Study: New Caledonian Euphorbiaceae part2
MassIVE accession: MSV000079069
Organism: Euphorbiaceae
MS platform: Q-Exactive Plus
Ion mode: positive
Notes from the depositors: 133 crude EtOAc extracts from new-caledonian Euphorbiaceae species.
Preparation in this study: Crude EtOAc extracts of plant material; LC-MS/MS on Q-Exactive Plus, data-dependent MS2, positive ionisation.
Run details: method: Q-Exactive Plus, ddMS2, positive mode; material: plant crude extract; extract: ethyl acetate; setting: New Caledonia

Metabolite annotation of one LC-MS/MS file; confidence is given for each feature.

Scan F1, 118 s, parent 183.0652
(53.0393, 40) C4H5+
(95.0495, 774) C6H7O+ loss of C3H4O3
(105.0451, 53)
(113.9639, 121)
(123.0442, 1000) C7H7O2+ loss of C2H4O2
(132.9583, 40)
(140.0468, 267) C7H8O3+•
(155.0702, 193) C8H11O3+ loss of CO
(155.9746, 103)
(177.9565, 48)
Annotation: Putatively Syringaldehyde (C9H10O4, [M+H]+): C(=O)c1cc(OC)c(O)c(OC)c1

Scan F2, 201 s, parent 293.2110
(67.0549, 748) C5H7+
(81.0704, 1000) C6H9+
(93.0703, 475) C7H9+
(95.0858, 629) C7H11+
(105.0702, 421) C8H9+
(107.0857, 644) C8H11+
(109.1014, 420) C8H13+
(119.0856, 561) C9H11+
(133.1010, 486)
(275.1998, 665)
Annotation: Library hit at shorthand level: FA 18:2;O3 | C18H32O5 | [M+H-2H2O]+. Only the carbons, unsaturation and extra oxygens of the chain are known.

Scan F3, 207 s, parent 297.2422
(67.0548, 649) C5H7+
(69.0705, 364) C5H9+
(81.0703, 895) C6H9+
(93.0703, 348) C7H9+
(95.0858, 1000) C7H11+
(97.1013, 231) C7H13+
(107.0857, 267) C8H11+
(109.1013, 615) C8H13+
(121.1011, 361)
(135.1166, 316)
Annotation: Lipid FA 18:2;O (C18H32O3, [M+H]+), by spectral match.

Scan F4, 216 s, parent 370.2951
(64.9333, 31)
(67.0548, 17) C5H7+
(72.0813, 1000) C4H10N+
(73.0846, 29)
(81.0704, 78) C6H9+
(98.0966, 65) C6H12N+
(123.1169, 259) C9H15+
(154.1589, 16) C10H20N+ from *C1CC(C)(C)N(C)C(C)(C)C1
(217.1433, 31)
(370.2953, 159) precursor
Annotation: Level 2: Methyl 1,2,2,6,6-pentamethyl-4-piperidinyl sebacate | C21H39NO4 | [M+H]+ | C(CCCCCCC(=O)OC)CC(=O)OC1CC(C)(C)N(C)C(C)(C)C1

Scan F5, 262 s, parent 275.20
(81.0703, 444) C6H9+
(91.0547, 356) C7H7+
(95.0858, 347) C7H11+
(105.0701, 762) C8H9+
(119.0856, 641) C9H11+
(133.1011, 1000)
(145.1014, 398) C11H13+
(147.1168, 885) C11H15+
(159.1169, 361) C12H15+
(275.2002, 978) precursor
Annotation: [M+H-H2O]+ of FA 18:4;O, C18H28O3; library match, given at the level the spectrum supports.

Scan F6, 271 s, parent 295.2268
(57.0342, 444) C3H5O+
(67.0549, 450) C5H7+
(71.0497, 550) C4H7O+
(81.0704, 1000) C6H9+
(93.0703, 585) C7H9+
(95.0859, 851) C7H11+
(107.0858, 458) C8H11+
(109.1014, 352) C8H13+
(121.1013, 486)
(234.9882, 407)
Annotation: C18H30O3, [M+H]+: FA 18:3;O or an isomer (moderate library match).

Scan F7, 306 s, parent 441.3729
(81.0704, 663) C6H9+
(95.0859, 1000) C7H11+
(107.0857, 375) C8H11+
(109.1014, 559) C8H13+
(121.1014, 361)
(123.1170, 314) C9H15+
(135.1169, 406)
(137.1326, 552)
(149.1325, 332) C11H17+
(191.1797, 318)
Annotation: Level 2: Protopanaxatriol | C30H52O4 | [M+H-2H2O]+ | CC(C)=CCCC(C)(O)C1CCC2(C)C1C(O)CC1C3(C)CCC(O)C(C)(C)C3C(O)CC12C Isomers are not excluded.

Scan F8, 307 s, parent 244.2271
(57.0706, 152) C4H9+
(62.0607, 1000) C2H8NO+
(71.0861, 83) C5H11+
(81.0704, 33) C6H9+
(85.1016, 75)
(95.0859, 79) C7H11+
(109.1015, 54) C8H13+
(210.8833, 38)
(226.2166, 55) C14H28NO+ loss of H2O
(227.2003, 105) C14H27O2+ loss of NH3
Annotation: Level 2: N-lauroylethanolamine | C14H29NO2 | [M+H]+ | CCCCCCCCCCCC(=O)NCCO Chain isomers are possible.

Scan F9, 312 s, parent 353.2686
(67.0549, 759) C5H7+
(81.0704, 1000) C6H9+
(93.0703, 573) C7H9+
(95.0859, 860) C7H11+
(107.0858, 574) C8H11+
(109.1014, 543) C8H13+
(121.1014, 604)
(135.1168, 539)
(149.1325, 376) C11H17+
(261.2213, 492) C18H29O+ loss of C3H8O3
Annotation: Lipid MG 18:3 (C21H36O4, [M+H]+), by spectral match. Double-bond position and branching are not determined.

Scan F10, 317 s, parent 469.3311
(95.0859, 618) C7H11+
(107.0858, 601) C8H11+
(119.0857, 826) C9H11+
(121.1014, 588)
(133.1012, 590)
(135.1167, 626)
(147.1167, 830) C11H15+
(173.1326, 544) C13H17+
(187.1479, 1000) C14H19+
(201.1638, 864)
Annotation: Level 3: C30H44O4 | [M+H]+ | CC1(C(=O)O)CCC2(C)CCC3(C)C(=C2C1)CC(=O)C1C2(C)CCC(=O)C(C)(C)C2CCC13C or isomer

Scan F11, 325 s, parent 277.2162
(67.0548, 263) C5H7+
(69.0705, 192) C5H9+
(79.0547, 562) C6H7+
(81.0703, 369) C6H9+
(93.0703, 1000) C7H9+
(95.0859, 292) C7H11+
(107.0858, 647) C8H11+
(121.1013, 643)
(135.1168, 718)
(149.1324, 284) C11H17+
Annotation: [M+H-H2O]+ of FA 18:3;O, C18H30O3; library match, given at the level the spectrum supports.

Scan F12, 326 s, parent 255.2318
(55.0550, 490) C4H7+
(57.0706, 900) C4H9+
(69.0705, 1000) C5H9+
(71.0862, 664) C5H11+
(81.0704, 712) C6H9+
(83.0860, 871) C6H11+
(95.0859, 680) C7H11+
(97.1016, 713) C7H13+
(107.0858, 449) C8H11+
(121.1013, 453)
Annotation: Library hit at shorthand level: FA 16:1 | C16H30O2 | [M+H]+.

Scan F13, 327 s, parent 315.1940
(95.0858, 89)
(107.0858, 71) C8H11+
(109.1014, 94) C8H13+
(121.1011, 89)
(135.1166, 81)
(147.0800, 72) C10H11O+
(187.1117, 1000) C13H15O+
(188.1148, 73)
(199.1118, 103) C14H15O+
(315.1942, 171) precursor
Annotation: Level 3: C20H26O3 | [M+H]+ | 1,4a-dimethyl-9-oxo-7-propan-2-yl-3,4,10,10a-tetrahydro-2H-phenanthrene-1-carboxylic acid or isomer | CC(C)c1ccc2c(c1)C(=O)CC1C(C)(C(=O)O)CCCC21C

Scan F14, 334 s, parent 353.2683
(67.0548, 720) C5H7+
(81.0703, 1000) C6H9+
(93.0703, 447) C7H9+
(95.0859, 864) C7H11+
(107.0857, 476) C8H11+
(109.1014, 555) C8H13+
(121.1012, 456)
(135.1167, 457)
(149.1322, 269) C11H17+
(261.2207, 351) C18H29O+ loss of C3H8O3
Annotation: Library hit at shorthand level: MG 18:3 | C21H36O4 | [M+H]+.

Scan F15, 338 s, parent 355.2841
(67.0549, 542)
(69.0705, 490)
(81.0704, 959) C6H9+
(83.0860, 404) C6H11+
(93.0703, 350) C7H9+
(95.0860, 1000) C7H11+
(97.1015, 389) C7H13+
(109.1015, 691) C8H13+
(121.1013, 458)
(123.1169, 341) C9H15+
Annotation: [M+H]+ of C21H38O4. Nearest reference: MG 18:2; the fit is partial. The chain is known only by its carbons and double bonds.

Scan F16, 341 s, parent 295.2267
(57.0706, 1000) C4H9+
(71.0497, 535) C4H7O+
(71.0861, 773) C5H11+
(81.0704, 799) C6H9+
(95.0860, 589) C7H11+
(99.0444, 926)
(107.0858, 518) C8H11+
(121.1013, 601)
(133.1013, 727)
(173.1324, 681)
Annotation: C18H30O3, [M+H]+: FA 18:3;O or an isomer (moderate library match).

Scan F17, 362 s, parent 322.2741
(62.0607, 1000) C2H8NO+
(67.0548, 89) C5H7+
(79.0549, 40) C6H7+
(81.0703, 128) C6H9+
(93.0703, 76) C7H9+
(95.0859, 127) C7H11+
(107.0860, 67) C8H11+
(109.1014, 69) C8H13+
(121.1012, 63)
(135.1167, 48)
Annotation: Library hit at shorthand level: NAE 18:3 | C20H35NO2 | [M+H]+.

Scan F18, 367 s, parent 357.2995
(67.0548, 415) C5H7+
(69.0705, 621) C5H9+
(81.0704, 710) C6H9+
(83.0860, 594) C6H11+
(95.0858, 813) C7H11+
(107.0859, 506) C8H11+
(109.1015, 500) C8H13+
(121.1013, 1000)
(135.1170, 689)
(149.1325, 421) C11H17+
Annotation: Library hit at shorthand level: MG 18:1 | C21H40O4 | [M+H]+.

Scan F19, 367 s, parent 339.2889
(55.0550, 437) C4H7+
(57.0342, 323) C3H5O+
(57.0706, 389) C4H9+
(67.0549, 375) C5H7+
(69.0705, 1000) C5H9+
(81.0704, 567) C6H9+
(83.0860, 741) C6H11+
(95.0859, 626) C7H11+
(97.1016, 516) C7H13+
(109.1014, 313) C8H13+
Annotation: C21H40O4, seen as [M+H-H2O]+: MG 18:1. Double-bond position and branching are not determined.

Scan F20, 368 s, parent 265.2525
(67.0548, 577) C5H7+
(69.0705, 1000) C5H9+
(81.0703, 771) C6H9+
(83.0860, 746) C6H11+
(93.0703, 385) C7H9+
(95.0859, 997) C7H11+
(97.1015, 640) C7H13+
(109.1015, 428) C8H13+
(121.1013, 823)
(135.1168, 540)
Annotation: [M+H-H2O]+ of FA 18:1, C18H34O2; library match, given at the level the spectrum supports.

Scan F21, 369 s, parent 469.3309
(93.0703, 198) C7H9+
(95.0858, 429) C7H11+
(107.0860, 217) C8H11+
(133.1016, 274)
(135.1170, 208)
(175.1483, 198) C13H19+
(189.1637, 356) C14H21+
(233.1538, 356)
(423.3259, 445) C29H43O2+ loss of CH2O2
(469.3315, 1000) precursor
Annotation: [M+H]+ of C30H44O4; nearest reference CC1(C(=O)O)CCC2(C)CCC3(C)C(=C2C1)CC(=O)C1C2(C)CCC(=O)C(C)(C)C2CCC13C, or a close isomer.

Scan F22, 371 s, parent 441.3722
(81.0703, 561) C6H9+
(95.0859, 1000) C7H11+
(107.0858, 616) C8H11+
(109.1014, 580) C8H13+
(119.0858, 533) C9H11+
(121.1014, 592)
(133.1011, 532)
(135.1168, 619)
(175.1477, 617) C13H19+
(189.1633, 646) C14H21+
Annotation: 22-Hydoxy-2-hopen-1-one, C30H48O2, [M+H]+, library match (level 2). SMILES CC(C)(O)C1CCC2(C)C1CCC1(C)C2CCC2C3(C)C(=O)C=CC(C)(C)C3CCC21C

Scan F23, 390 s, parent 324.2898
(62.0607, 1000) C2H8NO+
(67.0549, 102) C5H7+
(69.0705, 54) C5H9+
(81.0704, 142) C6H9+
(83.0861, 44) C6H11+
(95.0860, 131) C7H11+
(109.1014, 72) C8H13+
(119.0856, 35) C9H11+
(123.1169, 37) C9H15+
(306.2786, 42) C20H36NO+ loss of H2O
Annotation: C20H37NO2, seen as [M+H]+: NAE 18:2. The chain is known only by its carbons and double bonds.

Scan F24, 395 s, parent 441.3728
(81.0704, 515) C6H9+
(95.0860, 934) C7H11+
(107.0859, 644) C8H11+
(109.1015, 1000) C8H13+
(121.1014, 587)
(123.1169, 351) C9H15+
(133.1013, 368)
(135.1169, 479)
(147.1168, 410) C11H15+
(149.1325, 370) C11H17+
Annotation: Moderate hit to 22-Hydoxy-2-hopen-1-one, CC(C)(O)C1CCC2(C)C1CCC1(C)C2CCC2C3(C)C(=O)C=CC(C)(C)C3CCC21C; C30H48O2 as [M+H]+. The formula is firmer than the structure.

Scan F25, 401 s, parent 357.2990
(69.0704, 777) C5H9+
(81.0703, 675) C6H9+
(83.0860, 636) C6H11+
(93.0702, 448) C7H9+
(95.0858, 765) C7H11+
(97.1015, 514) C7H13+
(107.0856, 539) C8H11+
(109.1012, 488) C8H13+
(121.1012, 1000)
(135.1167, 751)
Annotation: MG 18:1, C21H40O4, [M+H]+ (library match).

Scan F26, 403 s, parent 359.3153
(57.0706, 1000) C4H9+
(67.0548, 193) C5H7+
(69.0705, 241) C5H9+
(71.0861, 869) C5H11+
(81.0704, 398) C6H9+
(83.0861, 271) C6H11+
(85.1017, 509) C6H13+
(95.0859, 570) C7H11+
(97.1015, 202) C7H13+
(109.1014, 310) C8H13+
Annotation: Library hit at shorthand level: MG 18:0 | C21H42O4 | [M+H]+.

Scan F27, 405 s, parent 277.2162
(67.0548, 256) C5H7+
(79.0548, 580) C6H7+
(81.0704, 419) C6H9+
(93.0703, 1000) C7H9+
(95.0859, 347) C7H11+
(107.0858, 676) C8H11+
(109.1013, 195) C8H13+
(121.1013, 640)
(135.1169, 671)
(149.1325, 290) C11H17+
Annotation: [M+H-H2O]+ of FA 18:3;O, C18H30O3; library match, given at the level the spectrum supports.

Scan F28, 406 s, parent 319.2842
(57.0706, 559) C4H9+
(64.0408, 161)
(71.0861, 328) C5H11+
(81.0702, 72)
(85.1016, 234) C6H13+
(89.0602, 1000)
(93.0703, 46)
(95.0858, 64)
(121.1014, 28)
(133.0859, 73)
Annotation: [M+H]+ of Triethylene Glycol Monododecyl Ether (C18H38O4); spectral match. CCCCCCCCCCCCOCCOCCOCCO Chain isomers are possible.

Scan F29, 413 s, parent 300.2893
(57.0706, 128) C4H9+
(62.0607, 1000) C2H8NO+
(69.0705, 38) C5H9+
(71.0861, 112) C5H11+
(81.0703, 52) C6H9+
(85.1016, 68) C6H13+
(95.0858, 77) C7H11+
(109.1014, 53) C8H13+
(282.2786, 60) C18H36NO+ loss of H2O
(283.2626, 90) C18H35O2+ loss of NH3
Annotation: [M+H]+ of Palmitoylethanolamide (C18H37NO2); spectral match. CCCCCCCCCCCCCCCC(=O)NCCO Lipid shorthand: NAE 16:0. Branching and double-bond position are not determined by this spectrum.

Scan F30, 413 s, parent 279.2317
(67.0548, 835) C5H7+
(69.0705, 113) C5H9+
(81.0704, 1000) C6H9+
(93.0703, 77) C7H9+
(95.0859, 917) C7H11+
(107.0858, 80) C8H11+
(109.1014, 638) C8H13+
(121.1013, 84)
(123.1169, 336) C9H15+
(137.1325, 100) C10H17+
Annotation: FA 18:2;O, C18H32O3, [M+H-H2O]+ (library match).

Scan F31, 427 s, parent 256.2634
(57.0706, 86) C4H9+
(69.0705, 20) C5H9+
(71.0861, 42) C5H11+
(74.0606, 44) C3H8NO+
(83.0860, 19) C6H11+
(85.1017, 17) C6H13+
(88.0762, 191) C4H10NO+
(102.0917, 123) C5H12NO+
(116.1073, 35) C6H14NO+
(256.2634, 1000) precursor
Annotation: [M+H]+, C16H33NO, CCCCCCCCCCCCCCCC(N)=O, Palmitamide [level 2] The spectrum does not place double bonds or branches.

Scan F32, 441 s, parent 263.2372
(67.0549, 500) C5H7+
(81.0705, 942) C6H9+
(95.0860, 1000) C7H11+
(107.0860, 310) C8H11+
(109.1016, 676) C8H13+
(121.1014, 343)
(123.1171, 329) C9H15+
(133.1014, 303)
(245.2266, 404) C18H29+ loss of H2O
(263.2368, 314) precursor
Annotation: Putatively 2,4,6-Tri-tert-butylphenol (C18H30O, [M+H]+): CC(C)(C)c1cc(C(C)(C)C)c(O)c(C(C)(C)C)c1

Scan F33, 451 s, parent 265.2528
(55.0550, 366) C4H7+
(67.0549, 487) C5H7+
(69.0706, 1000) C5H9+
(81.0704, 715) C6H9+
(83.0861, 795) C6H11+
(95.0860, 857) C7H11+
(97.1016, 649) C7H13+
(109.1016, 454) C8H13+
(121.1015, 674)
(135.1169, 590)
Annotation: Lipid FA 18:1 (C18H34O2, [M+H-H2O]+), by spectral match. The chain is known only by its carbons and double bonds.

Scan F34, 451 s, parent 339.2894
(55.0550, 531) C4H7+
(57.0707, 447) C4H9+
(67.0550, 426) C5H7+
(69.0706, 1000) C5H9+
(81.0705, 712) C6H9+
(83.0862, 802) C6H11+
(95.0861, 736) C7H11+
(97.1018, 533) C7H13+
(109.1017, 410) C8H13+
(121.1015, 405)
Annotation: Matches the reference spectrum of MG 18:1: C21H40O4, ion [M+H-H2O]+.

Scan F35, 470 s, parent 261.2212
(95.0859, 311) C7H11+
(107.0858, 186) C8H11+
(109.1015, 200) C8H13+
(121.1013, 216)
(147.1168, 228) C11H15+
(173.1324, 288) C13H17+ loss of C5H12O
(187.1481, 352) C14H19+ loss of C4H10O
(203.1795, 200) C15H23+ loss of C3H6O
(243.2106, 1000) C18H27+ loss of H2O
(261.2212, 217) precursor
Annotation: Lipid FA 18:3 (C18H30O2, [M+H-H2O]+), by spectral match.

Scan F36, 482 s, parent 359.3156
(57.0706, 1000) C4H9+
(67.0549, 201) C5H7+
(69.0705, 200) C5H9+
(71.0862, 828) C5H11+
(81.0704, 353) C6H9+
(83.0860, 184) C6H11+
(85.1017, 527) C6H13+
(95.0860, 545) C7H11+
(97.1015, 215) C7H13+
(109.1015, 307) C8H13+
Annotation: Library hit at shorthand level: MG 18:0 | C21H42O4 | [M+H]+. Branching and the place of the chain on the backbone are not determined.

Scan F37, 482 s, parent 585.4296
(81.0704, 549)
(93.0704, 684) C7H9+
(105.0703, 798) C8H9+
(107.0860, 634) C8H11+
(119.0858, 954) C9H11+
(121.1014, 862)
(133.1013, 642)
(145.1013, 1000) C11H13+
(157.1013, 617) C12H13+
(159.1167, 542) C12H15+
Annotation: [M+H]+ of C40H56O3. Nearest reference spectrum Antheraxanthin, CC(C=CC=C(C)C=CC1=C(C)CC(O)CC1(C)C)=CC=CC=C(C)C=CC=C(C)C=CC12OC1(C)CC(O)CC2(C)C; the fit is partial, so an isomer is as likely.

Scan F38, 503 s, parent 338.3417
(57.0706, 699) C4H9+
(69.0705, 964) C5H9+
(71.0861, 490) C5H11+
(81.0704, 471) C6H9+
(83.0860, 1000) C6H11+
(95.0859, 509) C7H11+
(97.1016, 825) C7H13+
(111.1171, 339) C8H15+
(121.1013, 323)
(135.1168, 354)
Annotation: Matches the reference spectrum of FA 22:1 amide: C22H43NO, ion [M+H]+.

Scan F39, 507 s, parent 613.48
(67.0549, 627) C5H7+
(81.0704, 972) C6H9+
(89.0602, 833)
(93.0703, 560) C7H9+
(95.0860, 1000) C7H11+
(107.0859, 525) C8H11+
(109.1015, 623) C8H13+
(121.1014, 599)
(133.1013, 476)
(135.1169, 504)
Annotation: Lipid DG 36:6 (C39H64O5, [M+H]+), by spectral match.

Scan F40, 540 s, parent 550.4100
(81.0704, 399) C6H9+
(93.0703, 648) C7H9+
(105.0702, 602) C8H9+
(107.0858, 737) C8H11+
(119.0857, 1000) C9H11+
(121.1013, 727)
(131.0855, 499) C10H11+
(133.1012, 491)
(145.1012, 758) C11H13+
(157.1011, 411) C12H13+
Annotation: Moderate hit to alisol A 24-acetate, C1CC2(C)C(=C1C(C)CC(O)C(OC(C)=O)C(C)(C)O)CC(O)C1C3(C)CCC(=O)C(C)(C)C3CCC12C; C32H52O6 as [M+NH4]+. The formula is firmer than the structure.
